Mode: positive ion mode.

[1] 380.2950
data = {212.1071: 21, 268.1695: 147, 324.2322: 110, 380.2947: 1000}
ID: Likely formula C26H37NO ([M+H]+, ion C26H38NO+). tR 27.6 min.
Possible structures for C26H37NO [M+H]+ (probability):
- 2-phenyl-N-(2,4,6-tritert-butylphenyl)acetamide, CC(C)(C)c1cc(C(C)(C)C)c(NC(=O)Cc2ccccc2)c(C(C)(C)C)c1 (22%)
- Cc1ccc(C(=O)Nc2c(C(C)(C)C)cc(C(C)(C)C)cc2C(C)(C)C)cc1 (in silico) (4%)
- not listed (74%)
Peak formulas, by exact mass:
- 380.2947 C26H38NO+ precursor
- 324.2322 C22H30NO+ (C4H8 lost)
- 268.1695 C18H22NO+
- 212.1071 C14H14NO+

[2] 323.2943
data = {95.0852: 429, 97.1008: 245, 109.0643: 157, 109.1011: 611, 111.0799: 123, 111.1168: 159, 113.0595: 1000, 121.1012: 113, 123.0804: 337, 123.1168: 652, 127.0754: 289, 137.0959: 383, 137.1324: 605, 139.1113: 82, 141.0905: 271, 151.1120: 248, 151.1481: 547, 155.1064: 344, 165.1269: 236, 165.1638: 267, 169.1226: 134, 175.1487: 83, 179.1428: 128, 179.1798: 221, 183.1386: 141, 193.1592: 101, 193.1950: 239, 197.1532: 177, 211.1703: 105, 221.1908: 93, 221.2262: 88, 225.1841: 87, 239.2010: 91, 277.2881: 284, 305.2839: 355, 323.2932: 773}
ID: Likely formula C21H38O2 ([M+H]+, ion C21H39O2+). tR 28.2 min.
Possible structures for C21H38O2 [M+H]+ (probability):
- 3-Hexadecyl-5-methylfuran-2(5H)-one, CCCCCCCCCCCCCCCCC1=CC(C)OC1=O (16%)
- not listed (84%)
Peak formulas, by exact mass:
- 323.2932 C21H39O2+ precursor
- 305.2839 C21H37O+ (H2O lost)
- 277.2881 C20H37+ (CH2O2 lost)
- 239.2010 C15H27O2+ (C6H12 lost)
- 225.1841 C14H25O2+ (C7H14 lost)
- 221.2262 C16H29+
- 221.1908 C15H25O+
- 197.1532 C12H21O2+
- 193.1950 C14H25+
- 193.1592 C13H21O+
- 183.1386 C11H19O2+
- 179.1798 C13H23+
- 179.1428 C12H19O+
- 175.1487 C13H19+
- 169.1226 C10H17O2+
- 165.1638 C12H21+
- 165.1269 C11H17O+
- 155.1064 C9H15O2+
- 151.1481 C11H19+
- 151.1120 C10H15O+
- 141.0905 C8H13O2+
- 139.1113 C9H15O+
- 137.1324 C10H17+
- 137.0959 C9H13O+
- 127.0754 C7H11O2+
- 123.1168 C9H15+
- 123.0804 C8H11O+
- 121.1012 C9H13+
- 113.0595 C6H9O2+
- 111.1168 C8H15+
- 111.0799 C7H11O+
- 109.1011 C8H13+
- 109.0643 C7H9O+
- 97.1008 C7H13+
- 95.0852 C7H11+

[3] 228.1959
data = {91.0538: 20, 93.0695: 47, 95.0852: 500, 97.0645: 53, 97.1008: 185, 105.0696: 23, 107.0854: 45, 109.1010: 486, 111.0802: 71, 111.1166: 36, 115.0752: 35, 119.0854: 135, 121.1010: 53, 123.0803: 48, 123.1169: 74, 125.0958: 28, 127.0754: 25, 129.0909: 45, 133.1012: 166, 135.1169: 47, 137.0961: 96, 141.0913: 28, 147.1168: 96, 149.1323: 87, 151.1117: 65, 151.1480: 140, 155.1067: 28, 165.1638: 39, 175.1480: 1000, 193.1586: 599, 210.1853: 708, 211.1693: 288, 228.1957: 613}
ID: Ion formula C13H26NO2+; adduct and structure open. Likely class: Fatty Acyls. tR 28.5 min.
Peak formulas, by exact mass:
- 228.1957 C13H26NO2+ precursor
- 211.1693 C13H23O2+ (NH3 lost)
- 210.1853 C13H24NO+ (H2O lost)
- 193.1586 C13H21O+ (H2O + NH3 lost)
- 175.1480 C13H19+ (2 H2O + NH3 lost)
- 151.1480 C11H19+ (C2H7NO2 lost)
- 151.1117 C10H15O+ (C3H11NO lost)
- 149.1323 C11H17+ (C2H9NO2 lost)
- 147.1168 C11H15+ (C2H11NO2 lost)
- 135.1169 C10H15+ (C3H11NO2 lost)
- 133.1012 C10H13+ (C3H13NO2 lost)
- 129.0909 C7H13O2+ (C6H13N lost)
- 123.1169 C9H15+
- 123.0803 C8H11O+
- 121.1010 C9H13+
- 119.0854 C9H11+
- 111.0802 C7H11O+
- 109.1010 C8H13+
- 107.0854 C8H11+
- 97.1008 C7H13+
- 97.0645 C6H9O+
- 95.0852 C7H11+
- 93.0695 C7H9+

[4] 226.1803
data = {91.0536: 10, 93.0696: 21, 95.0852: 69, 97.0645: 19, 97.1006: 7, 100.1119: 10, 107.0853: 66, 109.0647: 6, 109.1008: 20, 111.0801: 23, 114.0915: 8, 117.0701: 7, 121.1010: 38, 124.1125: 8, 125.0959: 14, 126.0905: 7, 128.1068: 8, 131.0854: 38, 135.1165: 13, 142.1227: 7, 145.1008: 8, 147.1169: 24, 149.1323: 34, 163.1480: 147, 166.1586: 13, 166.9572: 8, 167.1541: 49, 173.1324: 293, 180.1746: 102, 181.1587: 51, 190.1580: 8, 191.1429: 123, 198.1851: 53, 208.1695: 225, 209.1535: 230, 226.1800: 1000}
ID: Ion formula C13H24NO2+; adduct and structure open. tR 28.6 min.
Peak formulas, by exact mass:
- 226.1800 C13H24NO2+ precursor
- 209.1535 C13H21O2+ (NH3 lost)
- 208.1695 C13H22NO+ (H2O lost)
- 198.1851 C12H24NO+ (CO lost)
- 191.1429 C13H19O+ (H2O + NH3 lost)
- 181.1587 C12H21O+ (CH3NO lost)
- 180.1746 C12H22N+ (CH2O2 lost)
- 173.1324 C13H17+ (2 H2O + NH3 lost)
- 166.1586 C11H20N+ (C2H4O2 lost)
- 163.1480 C12H19+ (CH5NO2 lost)
- 149.1323 C11H17+ (C2H7NO2 lost)
- 147.1169 C11H15+ (C2H9NO2 lost)
- 135.1165 C10H15+ (C3H9NO2 lost)
- 131.0854 C10H11+ (C3H13NO2 lost)
- 125.0959 C8H13O+
- 121.1010 C9H13+
- 111.0801 C7H11O+
- 109.1008 C8H13+
- 107.0853 C8H11+
- 97.0645 C6H9O+
- 95.0852 C7H11+
- 93.0696 C7H9+

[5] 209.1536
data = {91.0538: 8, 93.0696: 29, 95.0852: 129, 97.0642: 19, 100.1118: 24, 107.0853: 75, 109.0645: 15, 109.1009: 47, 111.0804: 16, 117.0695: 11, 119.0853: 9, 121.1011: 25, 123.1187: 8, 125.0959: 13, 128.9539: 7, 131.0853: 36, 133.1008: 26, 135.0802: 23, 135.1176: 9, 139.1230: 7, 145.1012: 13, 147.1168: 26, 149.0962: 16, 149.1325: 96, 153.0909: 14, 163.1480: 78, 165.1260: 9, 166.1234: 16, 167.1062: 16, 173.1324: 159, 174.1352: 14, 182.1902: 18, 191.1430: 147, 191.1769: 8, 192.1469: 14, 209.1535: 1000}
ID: Ion formula C13H21O2+; adduct and structure open. tR 28.8 min.
Peak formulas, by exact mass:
- 209.1535 C13H21O2+ precursor
- 191.1430 C13H19O+ (H2O lost)
- 173.1324 C13H17+ (2 H2O lost)
- 167.1062 C10H15O2+ (C3H6 lost)
- 163.1480 C12H19+ (CH2O2 lost)
- 153.0909 C9H13O2+ (C4H8 lost)
- 149.1325 C11H17+ (C2H4O2 lost)
- 149.0962 C10H13O+ (C3H8O lost)
- 147.1168 C11H15+ (C2H6O2 lost)
- 145.1012 C11H13+ (C2H8O2 lost)
- 135.1176 C10H15+ (C3H6O2 lost)
- 135.0802 C9H11O+ (C4H10O lost)
- 133.1008 C10H13+ (C3H8O2 lost)
- 131.0853 C10H11+ (C3H10O2 lost)
- 125.0959 C8H13O+ (C5H8O lost)
- 121.1011 C9H13+ (C4H8O2 lost)
- 119.0853 C9H11+ (C4H10O2 lost)
- 111.0804 C7H11O+ (C6H10O lost)
- 109.1009 C8H13+
- 109.0645 C7H9O+
- 107.0853 C8H11+
- 97.0642 C6H9O+
- 95.0852 C7H11+
- 93.0696 C7H9+
- 91.0538 C7H7+

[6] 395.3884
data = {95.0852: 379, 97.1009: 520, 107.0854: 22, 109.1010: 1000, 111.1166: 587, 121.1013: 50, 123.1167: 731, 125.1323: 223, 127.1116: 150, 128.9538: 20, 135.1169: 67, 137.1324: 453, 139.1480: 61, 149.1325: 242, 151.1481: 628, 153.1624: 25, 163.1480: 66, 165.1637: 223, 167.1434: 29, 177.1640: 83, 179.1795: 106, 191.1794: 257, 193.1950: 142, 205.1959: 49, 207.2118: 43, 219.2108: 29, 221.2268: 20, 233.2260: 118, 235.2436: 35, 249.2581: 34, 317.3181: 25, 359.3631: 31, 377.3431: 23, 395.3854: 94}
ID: Likely formula C26H50O2 ([M+H]+, ion C26H51O2+). tR 30.1 min.
Peak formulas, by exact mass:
- 395.3854 C26H51O2+ precursor
- 205.1959 C15H25+
- 193.1950 C14H25+
- 191.1794 C14H23+
- 179.1795 C13H23+
- 177.1640 C13H21+
- 165.1637 C12H21+
- 163.1480 C12H19+
- 151.1481 C11H19+
- 149.1325 C11H17+
- 139.1480 C10H19+
- 137.1324 C10H17+
- 135.1169 C10H15+
- 127.1116 C8H15O+
- 125.1323 C9H17+
- 123.1167 C9H15+
- 121.1013 C9H13+
- 111.1166 C8H15+
- 109.1010 C8H13+
- 97.1009 C7H13+
- 95.0852 C7H11+

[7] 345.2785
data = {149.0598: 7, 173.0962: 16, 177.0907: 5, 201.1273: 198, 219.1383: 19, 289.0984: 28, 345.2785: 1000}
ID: Ion formula C23H37O2+; adduct and structure open. tR 30.6 min.
Peak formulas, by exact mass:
- 345.2785 C23H37O2+ precursor
- 219.1383 C14H19O2+
- 201.1273 C14H17O+
- 173.0962 C12H13O+

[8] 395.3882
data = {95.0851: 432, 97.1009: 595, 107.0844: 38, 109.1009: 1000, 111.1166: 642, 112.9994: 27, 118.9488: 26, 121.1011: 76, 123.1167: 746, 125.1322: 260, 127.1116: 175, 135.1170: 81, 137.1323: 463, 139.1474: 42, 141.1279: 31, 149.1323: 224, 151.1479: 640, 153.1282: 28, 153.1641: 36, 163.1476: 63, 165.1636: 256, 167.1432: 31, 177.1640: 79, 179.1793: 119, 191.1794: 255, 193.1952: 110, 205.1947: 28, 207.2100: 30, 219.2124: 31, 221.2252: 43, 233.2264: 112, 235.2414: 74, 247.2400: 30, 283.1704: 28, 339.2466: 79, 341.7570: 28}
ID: Likely formula C26H50O2 ([M+H]+, ion C26H51O2+). tR 31.2 min.
Peak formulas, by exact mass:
- 235.2414 C17H31+
- 221.2252 C16H29+
- 193.1952 C14H25+
- 191.1794 C14H23+
- 179.1793 C13H23+
- 177.1640 C13H21+
- 165.1636 C12H21+
- 163.1476 C12H19+
- 151.1479 C11H19+
- 149.1323 C11H17+
- 139.1474 C10H19+
- 137.1323 C10H17+
- 135.1170 C10H15+
- 127.1116 C8H15O+
- 125.1322 C9H17+
- 123.1167 C9H15+
- 121.1011 C9H13+
- 111.1166 C8H15+
- 109.1009 C8H13+
- 97.1009 C7H13+
- 95.0851 C7H11+

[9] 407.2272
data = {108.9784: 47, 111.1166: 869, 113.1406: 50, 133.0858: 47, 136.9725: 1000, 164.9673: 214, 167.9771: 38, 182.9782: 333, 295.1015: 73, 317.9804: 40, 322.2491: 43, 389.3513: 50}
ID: Likely formula C20H38O4S2 ([M+H]+, ion C20H39O4S2+). tR 31.6 min.
Possible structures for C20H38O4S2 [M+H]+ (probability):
- CCCCC(CC)COC(=O)CSSCC(=O)OCC(CC)CCCC (26%)
- CC(C)CCCCCOC(=O)CSSCC(=O)OCCCCCC(C)C (12%)
- octyl 2-[(2-octoxy-2-oxoethyl)disulfanyl]acetate, CCCCCCCCOC(=O)CSSCC(=O)OCCCCCCCC (6%)
- not listed (56%)
Peak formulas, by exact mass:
- 295.1015 C12H23O4S2+
- 182.9782 C4H7O4S2+
- 164.9673 C4H5O3S2+
- 136.9725 C3H5O2S2+
- 111.1166 C8H15+
- 108.9784 C2H5OS2+

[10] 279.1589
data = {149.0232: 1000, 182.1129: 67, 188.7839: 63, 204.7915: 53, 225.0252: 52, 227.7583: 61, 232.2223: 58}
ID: Likely formula C16H22O4 ([M+H]+, ion C16H23O4+). Likely class: Benzene and substituted derivatives. tR 33.6 min.
Possible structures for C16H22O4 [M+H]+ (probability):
- Diisobutyl phthalate, CC(C)COC(=O)c1ccccc1C(=O)OCC(C)C (30%)
- Octyl hydrogen phthalate, CCCCCCCCOC(=O)c1ccccc1C(=O)O (7%)
- Dibutyl phthalate, CCCCOC(=O)c1ccccc1C(=O)OCCCC (6%)
- 2-Methyl butyl propyl phthalate, CCCOC(=O)c1ccccc1C(=O)OCC(C)CC (3%)
- not listed (54%)
Peak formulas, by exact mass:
- 149.0232 C8H5O3+

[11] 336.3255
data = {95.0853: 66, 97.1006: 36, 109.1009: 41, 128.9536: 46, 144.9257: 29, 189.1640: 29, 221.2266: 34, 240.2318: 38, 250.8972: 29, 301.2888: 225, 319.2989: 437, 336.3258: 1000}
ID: Ion formula C22H42NO+; adduct and structure open. tR 34.3 min.
Peak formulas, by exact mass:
- 336.3258 C22H42NO+ precursor
- 319.2989 C22H39O+ (NH3 lost)
- 301.2888 C22H37+ (H2O + NH3 lost)
- 240.2318 C15H30NO+ (C7H12 lost)
- 221.2266 C16H29+
- 109.1009 C8H13+
- 97.1006 C7H13+
- 95.0853 C7H11+

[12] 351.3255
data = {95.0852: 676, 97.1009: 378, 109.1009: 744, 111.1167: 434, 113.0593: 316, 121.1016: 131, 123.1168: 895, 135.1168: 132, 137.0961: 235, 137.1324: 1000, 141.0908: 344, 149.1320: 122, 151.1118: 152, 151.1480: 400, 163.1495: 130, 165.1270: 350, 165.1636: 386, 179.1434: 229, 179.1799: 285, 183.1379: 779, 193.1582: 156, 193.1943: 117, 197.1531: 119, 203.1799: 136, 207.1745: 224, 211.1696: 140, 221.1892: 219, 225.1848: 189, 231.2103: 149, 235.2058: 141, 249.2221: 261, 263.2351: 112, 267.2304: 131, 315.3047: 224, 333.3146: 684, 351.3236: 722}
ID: Ion formula C23H43O2+; adduct and structure open. tR 34.7 min.
Peak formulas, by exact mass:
- 351.3236 C23H43O2+ precursor
- 333.3146 C23H41O+ (H2O lost)
- 315.3047 C23H39+ (2 H2O lost)
- 267.2304 C17H31O2+ (C6H12 lost)
- 249.2221 C17H29O+
- 235.2058 C16H27O+
- 225.1848 C14H25O2+
- 221.1892 C15H25O+
- 211.1696 C13H23O2+
- 207.1745 C14H23O+
- 197.1531 C12H21O2+
- 193.1943 C14H25+
- 193.1582 C13H21O+
- 183.1379 C11H19O2+
- 179.1799 C13H23+
- 179.1434 C12H19O+
- 165.1636 C12H21+
- 165.1270 C11H17O+
- 151.1480 C11H19+
- 151.1118 C10H15O+
- 149.1320 C11H17+
- 141.0908 C8H13O2+
- 137.1324 C10H17+
- 137.0961 C9H13O+
- 135.1168 C10H15+
- 123.1168 C9H15+
- 121.1016 C9H13+
- 113.0593 C6H9O2+
- 111.1167 C8H15+
- 109.1009 C8H13+
- 97.1009 C7H13+
- 95.0852 C7H11+

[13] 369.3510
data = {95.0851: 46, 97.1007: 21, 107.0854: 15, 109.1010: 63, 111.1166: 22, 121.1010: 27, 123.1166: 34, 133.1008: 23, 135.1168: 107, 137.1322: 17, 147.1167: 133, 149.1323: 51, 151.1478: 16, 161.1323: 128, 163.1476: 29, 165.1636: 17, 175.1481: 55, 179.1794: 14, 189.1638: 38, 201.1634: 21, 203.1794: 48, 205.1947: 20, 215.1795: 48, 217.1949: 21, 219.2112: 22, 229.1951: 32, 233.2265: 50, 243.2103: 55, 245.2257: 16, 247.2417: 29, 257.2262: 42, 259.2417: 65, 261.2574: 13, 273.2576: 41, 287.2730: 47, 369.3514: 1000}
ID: Ion formula C27H45+; adduct and structure open. Likely class: Steroids and steroid derivatives. tR 35.3 min.
Peak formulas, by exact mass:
- 369.3514 C27H45+ precursor
- 287.2730 C21H35+ (C6H10 lost)
- 273.2576 C20H33+ (C7H12 lost)
- 261.2574 C19H33+
- 259.2417 C19H31+
- 257.2262 C19H29+
- 247.2417 C18H31+
- 245.2257 C18H29+
- 243.2103 C18H27+
- 233.2265 C17H29+
- 229.1951 C17H25+
- 219.2112 C16H27+
- 217.1949 C16H25+
- 215.1795 C16H23+
- 205.1947 C15H25+
- 203.1794 C15H23+
- 201.1634 C15H21+
- 189.1638 C14H21+
- 179.1794 C13H23+
- 175.1481 C13H19+
- 165.1636 C12H21+
- 163.1476 C12H19+
- 161.1323 C12H17+
- 151.1478 C11H19+
- 149.1323 C11H17+
- 147.1167 C11H15+
- 137.1322 C10H17+
- 135.1168 C10H15+
- 133.1008 C10H13+
- 123.1166 C9H15+
- 121.1010 C9H13+
- 111.1166 C8H15+
- 109.1010 C8H13+
- 107.0854 C8H11+
- 97.1007 C7H13+
- 95.0851 C7H11+

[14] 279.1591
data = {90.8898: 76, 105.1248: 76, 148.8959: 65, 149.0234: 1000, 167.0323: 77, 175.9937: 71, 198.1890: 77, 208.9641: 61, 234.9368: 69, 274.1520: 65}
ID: Likely formula C16H22O4 ([M+H]+, ion C16H23O4+). Likely class: Benzene and substituted derivatives. tR 35.7 min.
Possible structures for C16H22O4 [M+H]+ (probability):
- Diisobutyl phthalate, CC(C)COC(=O)c1ccccc1C(=O)OCC(C)C (30%)
- Octyl hydrogen phthalate, CCCCCCCCOC(=O)c1ccccc1C(=O)O (6%)
- Dibutyl phthalate, CCCCOC(=O)c1ccccc1C(=O)OCCCC (5%)
- 2-Methyl butyl propyl phthalate, CCCOC(=O)c1ccccc1C(=O)OCC(C)CC (5%)
- not listed (54%)
Peak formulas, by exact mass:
- 149.0234 C8H5O3+

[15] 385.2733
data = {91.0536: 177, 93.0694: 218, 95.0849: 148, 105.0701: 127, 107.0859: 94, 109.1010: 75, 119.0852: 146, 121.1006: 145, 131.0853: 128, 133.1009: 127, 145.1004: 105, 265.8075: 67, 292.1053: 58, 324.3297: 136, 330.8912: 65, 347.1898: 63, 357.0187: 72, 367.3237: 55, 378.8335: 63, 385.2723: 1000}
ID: Ion formula C25H37O3+; adduct and structure open. tR 35.9 min.
Peak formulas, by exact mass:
- 385.2723 C25H37O3+ precursor
- 145.1004 C11H13+
- 133.1009 C10H13+
- 131.0853 C10H11+
- 121.1006 C9H13+
- 119.0852 C9H11+
- 109.1010 C8H13+
- 107.0859 C8H11+
- 105.0701 C8H9+
- 95.0849 C7H11+
- 93.0694 C7H9+
- 91.0536 C7H7+

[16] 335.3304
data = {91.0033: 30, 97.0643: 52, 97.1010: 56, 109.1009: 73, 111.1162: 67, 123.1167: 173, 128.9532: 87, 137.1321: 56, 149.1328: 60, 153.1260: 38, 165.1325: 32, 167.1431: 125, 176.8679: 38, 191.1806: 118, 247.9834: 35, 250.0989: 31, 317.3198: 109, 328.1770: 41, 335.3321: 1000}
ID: Ion formula C23H43O+; adduct and structure open. tR 37.1 min.
Peak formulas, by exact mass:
- 335.3321 C23H43O+ precursor
- 317.3198 C23H41+ (H2O lost)
- 167.1431 C11H19O+
- 149.1328 C11H17+
- 137.1321 C10H17+
- 123.1167 C9H15+
- 111.1162 C8H15+
- 109.1009 C8H13+
- 97.1010 C7H13+
- 97.0643 C6H9O+

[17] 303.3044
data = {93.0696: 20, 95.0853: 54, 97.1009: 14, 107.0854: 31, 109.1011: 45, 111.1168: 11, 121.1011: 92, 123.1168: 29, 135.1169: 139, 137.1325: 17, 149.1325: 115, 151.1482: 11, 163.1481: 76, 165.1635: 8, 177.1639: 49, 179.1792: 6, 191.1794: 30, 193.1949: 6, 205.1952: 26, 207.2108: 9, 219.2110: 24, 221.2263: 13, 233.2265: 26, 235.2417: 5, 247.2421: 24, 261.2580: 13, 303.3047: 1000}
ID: Ion formula C22H39+; adduct and structure open. tR 38.8 min.
Peak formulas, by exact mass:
- 303.3047 C22H39+ precursor
- 261.2580 C19H33+ (C3H6 lost)
- 247.2421 C18H31+ (C4H8 lost)
- 233.2265 C17H29+ (C5H10 lost)
- 221.2263 C16H29+ (C6H10 lost)
- 219.2110 C16H27+ (C6H12 lost)
- 207.2108 C15H27+ (C7H12 lost)
- 205.1952 C15H25+ (C7H14 lost)
- 193.1949 C14H25+
- 191.1794 C14H23+
- 177.1639 C13H21+
- 165.1635 C12H21+
- 163.1481 C12H19+
- 151.1482 C11H19+
- 149.1325 C11H17+
- 137.1325 C10H17+
- 135.1169 C10H15+
- 123.1168 C9H15+
- 121.1011 C9H13+
- 111.1168 C8H15+
- 109.1011 C8H13+
- 107.0854 C8H11+
- 97.1009 C7H13+
- 95.0853 C7H11+
- 93.0696 C7H9+

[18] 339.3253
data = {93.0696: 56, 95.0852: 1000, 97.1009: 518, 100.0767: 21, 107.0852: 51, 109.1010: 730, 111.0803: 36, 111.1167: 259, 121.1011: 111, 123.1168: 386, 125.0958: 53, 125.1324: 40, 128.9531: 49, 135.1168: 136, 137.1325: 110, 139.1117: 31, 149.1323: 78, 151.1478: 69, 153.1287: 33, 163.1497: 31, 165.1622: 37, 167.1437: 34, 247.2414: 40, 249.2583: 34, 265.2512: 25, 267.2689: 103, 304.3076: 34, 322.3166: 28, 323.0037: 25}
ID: Likely formula C22H42O2 ([M+H]+, ion C22H43O2+). tR 41.7 min.
Peak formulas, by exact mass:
- 267.2689 C18H35O+ (C4H8O lost)
- 151.1478 C11H19+
- 149.1323 C11H17+
- 137.1325 C10H17+
- 135.1168 C10H15+
- 125.1324 C9H17+
- 125.0958 C8H13O+
- 123.1168 C9H15+
- 121.1011 C9H13+
- 111.1167 C8H15+
- 109.1010 C8H13+
- 107.0852 C8H11+
- 97.1009 C7H13+
- 95.0852 C7H11+
- 93.0696 C7H9+

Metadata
Organism or sample type: Homo sapiens
Mass spectrometer: LTQ Orbitrap Velos
Method: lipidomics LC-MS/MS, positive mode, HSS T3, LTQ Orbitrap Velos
Material: primary lung fibroblasts
Time: 24 h
Treatment: mock infection (no virus)
Study: Primary human fibroblasts lipidome response to an icMERS coronavirus
